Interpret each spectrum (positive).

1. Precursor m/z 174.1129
	pico 69.0703 intens. 7.17 (C5H9+ (C3H7NO3 lost))
	pico 81.0700 intens. 4.44 (C6H9+ (C2H7NO3 lost))
	pico 83.0857 intens. 2.06
	pico 86.0965 intens. 2.29
	pico 87.0441 intens. 2.21
	pico 93.0699 intens. 4.39 (C7H9+ (CH7NO3 lost))
	pico 95.0856 intens. 9.52 (C7H11+ (CH5NO3 lost))
	pico 97.0649 intens. 11.72 (C6H9O+ (C2H7NO2 lost))
	pico 98.0965 intens. 2.14
	pico 99.0442 intens. 2.04
	pico 100.1122 intens. 2.79
	pico 110.0603 intens. 2.15
	pico 111.0805 intens. 3.92
	pico 125.0030 intens. 2.13
	pico 126.0916 intens. 4.31 (C7H12NO+ (CH4O2 lost))
	pico 128.1072 intens. 2.92
	pico 130.0655 intens. 4.51
	pico 138.0917 intens. 6.64 (C8H12NO+ (2 H2O lost))
	pico 139.0757 intens. 7.62 (C8H11O2+ (H2O + NH3 lost))
	pico 146.0604 intens. 27.69
	pico 147.0636 intens. 3.12
	pico 156.1021 intens. 100.00 (C8H14NO2+ (H2O lost))
	pico 157.1054 intens. 10.00
	pico 174.1130 intens. 8.22 (C8H16NO3+ precursor)
ID: Ion C8H16NO3+, likely [M+H]+ of C8H15NO3; structure open. Estimated probability 0.77. Retention 1.5 min.

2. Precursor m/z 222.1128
	pico 58.0656 intens. 50.73 (C3H8N+ (C9H8O3 lost))
	pico 59.0497 intens. 3.31 (C3H7O+ (C9H9NO2 lost))
	pico 59.0734 intens. 3.78
	pico 60.0813 intens. 4.10 (C3H10N+ (C9H6O3 lost))
	pico 73.0287 intens. 6.86 (C3H5O2+ (C9H11NO lost))
	pico 79.0545 intens. 4.79 (C6H7+ (C6H9NO3 lost))
	pico 87.0443 intens. 3.67 (C4H7O2+ (C8H9NO lost))
	pico 89.0598 intens. 5.04
	pico 91.0543 intens. 16.91 (C7H7+ (C5H9NO3 lost))
	pico 93.0700 intens. 11.88 (C7H9+ (C5H7NO3 lost))
	pico 101.0599 intens. 3.80 (C5H9O2+ (C7H7NO lost))
	pico 105.0702 intens. 3.10 (C8H9+ (C4H7NO3 lost))
	pico 113.9639 intens. 3.80
	pico 119.0494 intens. 46.17 (C8H7O+ (C4H9NO2 lost))
	pico 120.0527 intens. 3.60
	pico 120.0812 intens. 2.47 (C8H10N+ (C4H6O3 lost))
	pico 121.0651 intens. 11.92 (C8H9O+ (C4H7NO2 lost))
	pico 123.0807 intens. 3.17 (C8H11O+ (C4H5NO2 lost))
	pico 124.0760 intens. 3.69 (C7H10NO+ (C5H6O2 lost))
	pico 133.0864 intens. 3.00
	pico 135.0444 intens. 10.45 (C8H7O2+ (C4H9NO lost))
	pico 141.9591 intens. 4.87
	pico 155.9748 intens. 6.00
	pico 156.9828 intens. 4.11
	pico 159.9693 intens. 2.57
	pico 163.0391 intens. 9.96 (C9H7O3+ (C3H9N lost))
	pico 165.0548 intens. 16.35 (C9H9O3+ (C3H7N lost))
	pico 166.0866 intens. 3.72 (C9H12NO2+ (C3H4O lost))
	pico 175.0867 intens. 2.96
	pico 176.0710 intens. 5.88 (C10H10NO2+ (C2H6O lost))
	pico 178.0867 intens. 6.75 (C10H12NO2+ (C2H4O lost))
	pico 178.1229 intens. 43.87 (C11H16NO+ (CO2 lost))
	pico 179.1264 intens. 4.82
	pico 200.9728 intens. 4.66
	pico 204.0657 intens. 2.61
	pico 222.1127 intens. 100.00 (C12H16NO3+ precursor)
ID: The ion is C12H16NO3+. Estimated probability 1.00. Retention 1.2 min.

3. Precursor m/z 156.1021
	pico 55.0184 intens. 3.76
	pico 55.0547 intens. 4.53 (C4H7+ (C4H7NO2 lost))
	pico 57.0340 intens. 11.15 (C3H5O+ (C5H9NO lost))
	pico 58.0657 intens. 2.96
	pico 67.0546 intens. 6.60 (C5H7+ (C3H7NO2 lost))
	pico 69.0703 intens. 14.20 (C5H9+ (C3H5NO2 lost))
	pico 71.0495 intens. 4.38 (C4H7O+ (C4H7NO lost))
	pico 78.9972 intens. 4.35
	pico 79.0544 intens. 38.31 (C6H7+ (C2H7NO2 lost))
	pico 81.0700 intens. 4.81 (C6H9+ (C2H5NO2 lost))
	pico 83.0493 intens. 2.98
	pico 86.0602 intens. 20.47 (C4H8NO+ (C4H6O lost))
	pico 91.0543 intens. 5.45 (C7H7+ (CH7NO2 lost))
	pico 93.0700 intens. 88.04 (C7H9+ (CH5NO2 lost))
	pico 95.0492 intens. 7.39 (C6H7O+ (C2H7NO lost))
	pico 95.0856 intens. 13.31 (C7H11+ (CH3NO2 lost))
	pico 97.0076 intens. 5.18
	pico 97.0285 intens. 3.14
	pico 97.0649 intens. 100.00 (C6H9O+ (C2H5NO lost))
	pico 98.0600 intens. 4.40 (C5H8NO+ (C3H6O lost))
	pico 99.0442 intens. 3.96
	pico 106.9920 intens. 20.57
	pico 110.0602 intens. 6.38 (C6H8NO+ (C2H6O lost))
	pico 110.0713 intens. 3.84
	pico 110.0965 intens. 4.03 (C7H12N+ (CH2O2 lost))
	pico 111.0806 intens. 56.10 (C7H11O+ (CH3NO lost))
	pico 111.9685 intens. 4.91
	pico 112.0759 intens. 6.69 (C6H10NO+ (C2H4O lost))
	pico 114.0915 intens. 5.12 (C6H12NO+ (C2H2O lost))
	pico 121.0650 intens. 30.54 (C8H9O+ (H2O + NH3 lost))
	pico 125.0028 intens. 19.09
	pico 126.0915 intens. 3.22
	pico 128.1072 intens. 3.08
	pico 138.0918 intens. 8.96 (C8H12NO+ (H2O lost))
	pico 139.0757 intens. 83.59 (C8H11O2+ (NH3 lost))
	pico 156.1020 intens. 69.58 (C8H14NO2+ precursor)
ID: The ion is C8H14NO2+. Estimated probability 0.99. Retention 1.2 min.

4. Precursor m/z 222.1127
	pico 58.0657 intens. 60.40 (C3H8N+ (C9H8O3 lost))
	pico 59.0497 intens. 2.51 (C3H7O+ (C9H9NO2 lost))
	pico 59.0735 intens. 3.75
	pico 60.0813 intens. 4.33 (C3H10N+ (C9H6O3 lost))
	pico 73.0287 intens. 6.29 (C3H5O2+ (C9H11NO lost))
	pico 79.0545 intens. 3.78 (C6H7+ (C6H9NO3 lost))
	pico 86.0683 intens. 2.56
	pico 89.0598 intens. 3.48
	pico 91.0543 intens. 17.41 (C7H7+ (C5H9NO3 lost))
	pico 93.0700 intens. 16.17 (C7H9+ (C5H7NO3 lost))
	pico 95.0493 intens. 2.73 (C6H7O+ (C6H9NO2 lost))
	pico 111.0804 intens. 2.84 (C7H11O+ (C5H5NO2 lost))
	pico 113.9641 intens. 6.45
	pico 117.0549 intens. 9.27 (C5H9O3+ (C7H7N lost))
	pico 118.0416 intens. 3.09
	pico 119.0495 intens. 43.65 (C8H7O+ (C4H9NO2 lost))
	pico 120.0527 intens. 2.89
	pico 121.0649 intens. 11.25 (C8H9O+ (C4H7NO2 lost))
	pico 123.0808 intens. 2.88 (C8H11O+ (C4H5NO2 lost))
	pico 135.0443 intens. 9.90 (C8H7O2+ (C4H9NO lost))
	pico 141.9590 intens. 4.65
	pico 145.1021 intens. 2.78 (C11H13+ (CH3NO3 lost))
	pico 155.9750 intens. 7.60
	pico 156.9830 intens. 3.13
	pico 163.0392 intens. 15.21 (C9H7O3+ (C3H9N lost))
	pico 165.0549 intens. 22.31 (C9H9O3+ (C3H7N lost))
	pico 168.1103 intens. 5.23
	pico 173.1729 intens. 2.35
	pico 176.0711 intens. 3.92 (C10H10NO2+ (C2H6O lost))
	pico 177.9566 intens. 4.20
	pico 178.1231 intens. 42.41 (C11H16NO+ (CO2 lost))
	pico 179.1264 intens. 6.29
	pico 182.9851 intens. 2.36
	pico 200.9730 intens. 8.42
	pico 210.9586 intens. 2.58
	pico 222.1128 intens. 100.00 (C12H16NO3+ precursor)
ID: The ion is C12H16NO3+. Estimated probability 1.00. Retention 1.5 min.

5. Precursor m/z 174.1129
	pico 55.0549 intens. 2.53
	pico 69.0703 intens. 7.93 (C5H9+ (C3H7NO3 lost))
	pico 72.0812 intens. 4.27 (C4H10N+ (C4H6O3 lost))
	pico 81.0701 intens. 3.38
	pico 83.0493 intens. 2.01
	pico 87.0442 intens. 3.91
	pico 95.0856 intens. 11.16 (C7H11+ (CH5NO3 lost))
	pico 97.0650 intens. 11.60 (C6H9O+ (C2H7NO2 lost))
	pico 99.0442 intens. 3.31
	pico 100.0758 intens. 3.31
	pico 100.1122 intens. 2.60
	pico 106.9920 intens. 3.47
	pico 110.0603 intens. 4.65 (C6H8NO+ (C2H8O2 lost))
	pico 110.0965 intens. 2.08
	pico 111.0807 intens. 5.22 (C7H11O+ (CH5NO2 lost))
	pico 125.0029 intens. 4.18
	pico 126.0914 intens. 2.41
	pico 127.0757 intens. 5.90 (C7H11O2+ (CH5NO lost))
	pico 128.0709 intens. 2.43
	pico 128.1073 intens. 3.00
	pico 128.1439 intens. 2.60
	pico 137.0605 intens. 2.60
	pico 138.0917 intens. 6.85 (C8H12NO+ (2 H2O lost))
	pico 139.0759 intens. 6.77 (C8H11O2+ (H2O + NH3 lost))
	pico 141.0915 intens. 7.71
	pico 146.0603 intens. 2.30
	pico 155.1070 intens. 3.64
	pico 156.1021 intens. 100.00 (C8H14NO2+ (H2O lost))
	pico 157.1056 intens. 7.24
	pico 174.1131 intens. 9.12 (C8H16NO3+ precursor)
ID: The ion is C8H16NO3+. Estimated probability 0.94. Retention 1.6 min.

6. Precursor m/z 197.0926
	pico 68.0499 intens. 3.34
	pico 69.0339 intens. 2.93
	pico 73.0287 intens. 6.70 (C3H5O2+ (C6H8N2O lost))
	pico 85.0285 intens. 5.61 (C4H5O2+ (C5H8N2O lost))
	pico 87.0442 intens. 5.14 (C4H7O2+ (C5H6N2O lost))
	pico 91.0543 intens. 5.90 (C7H7+ (C2H6N2O3 lost))
	pico 93.0700 intens. 2.51
	pico 95.0493 intens. 4.70 (C6H7O+ (C3H6N2O2 lost))
	pico 109.0652 intens. 2.68
	pico 119.0496 intens. 7.32 (C8H7O+ (CH6N2O2 lost))
	pico 123.0443 intens. 5.47 (C7H7O2+ (C2H6N2O lost))
	pico 123.0807 intens. 3.38
	pico 125.0600 intens. 3.92
	pico 136.0761 intens. 44.24 (C8H10NO+ (CH3NO2 lost))
	pico 137.0601 intens. 100.00 (C8H9O2+ (CH4N2O lost))
	pico 138.0634 intens. 16.78
	pico 138.0917 intens. 2.09
	pico 139.0753 intens. 2.20
	pico 140.0471 intens. 6.73
	pico 150.0917 intens. 2.46
	pico 151.0394 intens. 8.42 (C8H7O3+ (CH6N2 lost))
	pico 151.0869 intens. 2.99
	pico 154.0865 intens. 19.20 (C8H12NO2+ (HNCO lost))
	pico 155.0704 intens. 7.76 (C8H11O3+ (CH2N2 lost))
	pico 155.0899 intens. 2.80
	pico 162.0555 intens. 7.40 (C9H8NO2+ (H2O + NH3 lost))
	pico 178.0867 intens. 2.14
	pico 179.0706 intens. 3.23
	pico 179.0818 intens. 3.46
	pico 179.1181 intens. 2.20
	pico 180.0658 intens. 5.42 (C9H10NO3+ (NH3 lost))
	pico 197.0924 intens. 5.93 (C9H13N2O3+ precursor)
ID: The ion is C9H13N2O3+. Estimated probability 0.93. Retention 1.1 min.
Candidates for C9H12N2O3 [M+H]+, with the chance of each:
- 2-(3,4-dihydroxyphenyl)ethylurea, NC(=O)NCCc1ccc(O)c(O)c1 (in silico) (0.12)
- not listed (0.88)

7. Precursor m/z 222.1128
	pico 58.0656 intens. 38.82 (C3H8N+ (C9H8O3 lost))
	pico 59.0735 intens. 2.81
	pico 60.0812 intens. 5.37 (C3H10N+ (C9H6O3 lost))
	pico 73.0287 intens. 5.38 (C3H5O2+ (C9H11NO lost))
	pico 79.0545 intens. 2.62
	pico 89.0598 intens. 2.51
	pico 91.0543 intens. 12.26 (C7H7+ (C5H9NO3 lost))
	pico 93.0700 intens. 10.67 (C7H9+ (C5H7NO3 lost))
	pico 119.0494 intens. 36.43 (C8H7O+ (C4H9NO2 lost))
	pico 120.0527 intens. 3.36
	pico 121.0651 intens. 8.61 (C8H9O+ (C4H7NO2 lost))
	pico 123.0441 intens. 4.85 (C7H7O2+ (C5H9NO lost))
	pico 135.0444 intens. 8.01 (C8H7O2+ (C4H9NO lost))
	pico 136.0761 intens. 100.00 (C8H10NO+ (C4H6O2 lost))
	pico 141.9586 intens. 3.03
	pico 147.0445 intens. 2.60
	pico 155.9749 intens. 6.02
	pico 159.9692 intens. 2.60
	pico 163.0390 intens. 8.53 (C9H7O3+ (C3H9N lost))
	pico 165.0548 intens. 37.52 (C9H9O3+ (C3H7N lost))
	pico 176.0708 intens. 3.88
	pico 177.9567 intens. 3.92
	pico 178.0865 intens. 22.06 (C10H12NO2+ (C2H4O lost))
	pico 178.1230 intens. 33.89 (C11H16NO+ (CO2 lost))
	pico 179.1262 intens. 3.34
	pico 182.0815 intens. 25.20 (C9H12NO3+ (C3H4 lost))
	pico 182.9622 intens. 2.50
	pico 200.9727 intens. 4.96
	pico 206.0807 intens. 2.08
	pico 222.1127 intens. 71.48 (C12H16NO3+ precursor)
ID: The ion is C12H16NO3+. Estimated probability 1.00. Retention 1.3 min.
Candidates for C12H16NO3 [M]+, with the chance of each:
- C[N+](C)(C)CC(=O)c1ccc(C(=O)O)cc1 (in silico) (0.13)
- not listed (0.87)

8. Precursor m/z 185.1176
	pico 55.0548 intens. 4.63 (C4H7+ (C6H10O3 lost))
	pico 57.0340 intens. 4.65 (C3H5O+ (C7H12O2 lost))
	pico 67.0546 intens. 4.41 (C5H7+ (C5H10O3 lost))
	pico 71.0495 intens. 5.36 (C4H7O+ (C6H10O2 lost))
	pico 79.0545 intens. 15.39 (C6H7+ (C4H10O3 lost))
	pico 81.0701 intens. 21.79 (C6H9+ (C4H8O3 lost))
	pico 84.9599 intens. 21.12
	pico 85.0649 intens. 100.00 (C5H9O+ (C5H8O2 lost))
	pico 86.0684 intens. 6.14
	pico 91.0544 intens. 6.09 (C7H7+ (C3H10O3 lost))
	pico 93.0700 intens. 8.15 (C7H9+ (C3H8O3 lost))
	pico 95.0856 intens. 11.08 (C7H11+ (C3H6O3 lost))
	pico 97.0649 intens. 5.34 (C6H9O+ (C4H8O2 lost))
	pico 97.1014 intens. 14.99 (C7H13+ (C3H4O3 lost))
	pico 105.0701 intens. 4.55 (C8H9+ (C2H8O3 lost))
	pico 107.0857 intens. 48.58 (C8H11+ (C2H6O3 lost))
	pico 109.0650 intens. 62.60 (C7H9O+ (C3H8O2 lost))
	pico 110.0683 intens. 4.03
	pico 111.0807 intens. 5.67 (C7H11O+ (C3H6O2 lost))
	pico 114.9564 intens. 6.58
	pico 117.9799 intens. 8.67
	pico 121.1014 intens. 21.68 (C9H13+ (CH2O2 + H2O lost))
	pico 123.0807 intens. 23.23 (C8H11O+ (C2H6O2 lost))
	pico 125.0600 intens. 7.42 (C7H9O2+ (C3H8O lost))
	pico 125.0964 intens. 29.27 (C8H13O+ (C2H4O2 lost))
	pico 126.0552 intens. 8.92
	pico 126.0917 intens. 4.66
	pico 131.0858 intens. 26.03 (C10H11+ (3 H2O lost))
	pico 139.1121 intens. 7.97 (C9H15O+ (CH2O2 lost))
	pico 143.9973 intens. 4.51
	pico 149.0710 intens. 9.35
	pico 149.0963 intens. 33.98 (C10H13O+ (2 H2O lost))
	pico 153.0548 intens. 10.61
	pico 167.0816 intens. 7.82
	pico 167.1069 intens. 67.43 (C10H15O2+ (H2O lost))
	pico 168.1102 intens. 5.55
ID: Ion C10H17O3+, likely [M+H]+ of C10H16O3; structure open. Estimated probability 0.88. Retention 1.5 min.
Candidates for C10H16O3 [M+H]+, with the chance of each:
- 3-isopropenyl-6-oxoheptanoic acid, C=C(C)C(CCC(C)=O)CC(=O)O (0.14)
- not listed (0.86)

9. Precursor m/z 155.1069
	pico 58.0658 intens. 6.41
	pico 67.0546 intens. 19.91 (C5H7+ (C4H8O2 lost))
	pico 69.0702 intens. 20.43 (C5H9+ (C4H6O2 lost))
	pico 71.0496 intens. 13.84 (C4H7O+ (C5H8O lost))
	pico 72.9376 intens. 10.96
	pico 79.0546 intens. 7.40 (C6H7+ (C3H8O2 lost))
	pico 81.0701 intens. 36.40 (C6H9+ (C3H6O2 lost))
	pico 83.0495 intens. 12.32 (C5H7O+ (C4H8O lost))
	pico 85.0287 intens. 9.99 (C4H5O2+ (C5H10 lost))
	pico 85.0650 intens. 14.79 (C5H9O+ (C4H6O lost))
	pico 91.8912 intens. 7.59
	pico 93.0699 intens. 19.57 (C7H9+ (C2H6O2 lost))
	pico 95.0493 intens. 28.81 (C6H7O+ (C3H8O lost))
	pico 95.0856 intens. 68.07 (C7H11+ (C2H4O2 lost))
	pico 97.0649 intens. 100.00 (C6H9O+ (C3H6O lost))
	pico 99.0441 intens. 47.75 (C5H7O2+ (C4H8 lost))
	pico 109.0649 intens. 37.67 (C7H9O+ (C2H6O lost))
	pico 109.1015 intens. 17.49 (C8H13+ (CH2O2 lost))
	pico 110.0603 intens. 19.38
	pico 110.0717 intens. 10.27
	pico 110.0967 intens. 8.12
	pico 111.0443 intens. 35.11 (C6H7O2+ (C3H8 lost))
	pico 111.0808 intens. 16.74 (C7H11O+ (C2H4O lost))
	pico 113.0601 intens. 7.20 (C6H9O2+ (C3H6 lost))
	pico 113.0964 intens. 7.41 (C7H13O+ (C2H2O lost))
	pico 113.9638 intens. 25.12
	pico 119.9513 intens. 7.01
	pico 126.0919 intens. 9.19
	pico 131.9749 intens. 9.81
	pico 137.0603 intens. 12.51
	pico 137.0713 intens. 7.77
	pico 137.0969 intens. 15.75 (C9H13O+ (H2O lost))
	pico 138.0919 intens. 14.47
	pico 139.0760 intens. 14.27 (C8H11O2+ (CH4 lost))
	pico 149.9623 intens. 8.83
	pico 155.1069 intens. 67.72 (C9H15O2+ precursor)
ID: The ion is C9H15O2+. Estimated probability 1.00. Retention 1.6 min.

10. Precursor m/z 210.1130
	pico 59.0496 intens. 8.98 (C3H7O+ (C8H9NO2 lost))
	pico 69.0702 intens. 6.18 (C5H9+ (C6H7NO3 lost))
	pico 71.0495 intens. 2.69
	pico 73.0651 intens. 3.33 (C4H9O+ (C7H7NO2 lost))
	pico 81.0702 intens. 2.14
	pico 87.0442 intens. 5.02 (C4H7O2+ (C7H9NO lost))
	pico 89.0599 intens. 3.35
	pico 91.8929 intens. 2.14
	pico 95.0605 intens. 4.28
	pico 95.0856 intens. 3.15 (C7H11+ (C4H5NO3 lost))
	pico 96.0445 intens. 76.81 (C5H6NO+ (C6H10O2 lost))
	pico 97.0479 intens. 4.90
	pico 97.0650 intens. 2.11
	pico 105.0337 intens. 18.35 (C7H5O+ (C4H11NO2 lost))
	pico 107.0858 intens. 2.32
	pico 109.0649 intens. 4.86 (C7H9O+ (C4H7NO2 lost))
	pico 111.0808 intens. 2.55
	pico 117.0547 intens. 2.11
	pico 119.0857 intens. 2.28
	pico 123.0807 intens. 2.45
	pico 133.1017 intens. 2.22
	pico 139.0393 intens. 9.56 (C7H7O3+ (C4H9N lost))
	pico 149.0600 intens. 38.16 (C9H9O2+ (C2H7NO lost))
	pico 151.0393 intens. 5.62 (C8H7O3+ (C3H9N lost))
	pico 151.0754 intens. 3.96 (C9H11O2+ (C2H5NO lost))
	pico 151.1237 intens. 2.25
	pico 164.1074 intens. 4.13 (C10H14NO+ (CH2O2 lost))
	pico 165.0911 intens. 2.05
	pico 165.1277 intens. 2.35
	pico 166.0866 intens. 10.16 (C9H12NO2+ (C2H4O lost))
	pico 175.0966 intens. 2.08
	pico 178.0504 intens. 2.59
	pico 192.1024 intens. 6.01 (C11H14NO2+ (H2O lost))
	pico 193.1340 intens. 3.58
	pico 195.0655 intens. 2.27
	pico 210.1129 intens. 100.00 (C11H16NO3+ precursor)
ID: The ion is C11H16NO3+. Estimated probability 0.96. Retention 1.4 min.
Candidates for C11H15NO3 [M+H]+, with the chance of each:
- N,N-bis(2-hydroxyethyl)benzamide, O=C(c1ccccc1)N(CCO)CCO (0.21)
- not listed (0.79)

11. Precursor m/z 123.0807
	pico 55.0547 intens. 3.34 (C4H7+ (C4H4O lost))
	pico 65.0392 intens. 2.14 (C5H5+ (C3H6O lost))
	pico 67.0546 intens. 22.53 (C5H7+ (C3H4O lost))
	pico 79.0183 intens. 1.93 (C5H3O+ (C3H8 lost))
	pico 79.0545 intens. 6.79 (C6H7+ (C2H4O lost))
	pico 80.0497 intens. 9.38
	pico 81.0701 intens. 13.82 (C6H9+ (C2H2O lost))
	pico 93.0699 intens. 5.49 (C7H9+ (CH2O lost))
	pico 95.0491 intens. 2.97 (C6H7O+ (C2H4 lost))
	pico 95.0605 intens. 2.65
	pico 95.0857 intens. 24.56 (C7H11+ (CO lost))
	pico 96.0444 intens. 23.61
	pico 96.0808 intens. 5.09
	pico 96.0892 intens. 1.91
	pico 105.0700 intens. 8.75 (C8H9+ (H2O lost))
	pico 106.0081 intens. 2.88
	pico 107.0606 intens. 3.62
	pico 112.0396 intens. 9.90
	pico 121.0447 intens. 2.15
	pico 123.0807 intens. 100.00 (C8H11O+ precursor)
ID: The ion is C8H11O+. Estimated probability 0.99. Retention 1.4 min.

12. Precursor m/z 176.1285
	pico 81.0701 intens. 12.54 (C6H9+ (C2H9NO3 lost))
	pico 85.0286 intens. 3.82
	pico 95.0856 intens. 13.09 (C7H11+ (CH7NO3 lost))
	pico 97.0649 intens. 15.97 (C6H9O+ (C2H9NO2 lost))
	pico 123.0807 intens. 24.78 (C8H11O+ (2 H2O + NH3 lost))
	pico 124.0842 intens. 2.66
	pico 128.9510 intens. 2.70
	pico 141.0914 intens. 100.00 (C8H13O2+ (H2O + NH3 lost))
	pico 142.0947 intens. 9.36
	pico 159.1017 intens. 2.38
ID: Ion C8H18NO3+, likely [M+NH4]+ of C8H14O3; structure open. Estimated probability 0.92. Retention 1.5 min.

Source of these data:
Organism: Homo sapiens
MS platform: Q Exactive
Study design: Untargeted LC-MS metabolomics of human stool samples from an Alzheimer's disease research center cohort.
Material: stool
Dataset: U19 Stanford ADRC Samples
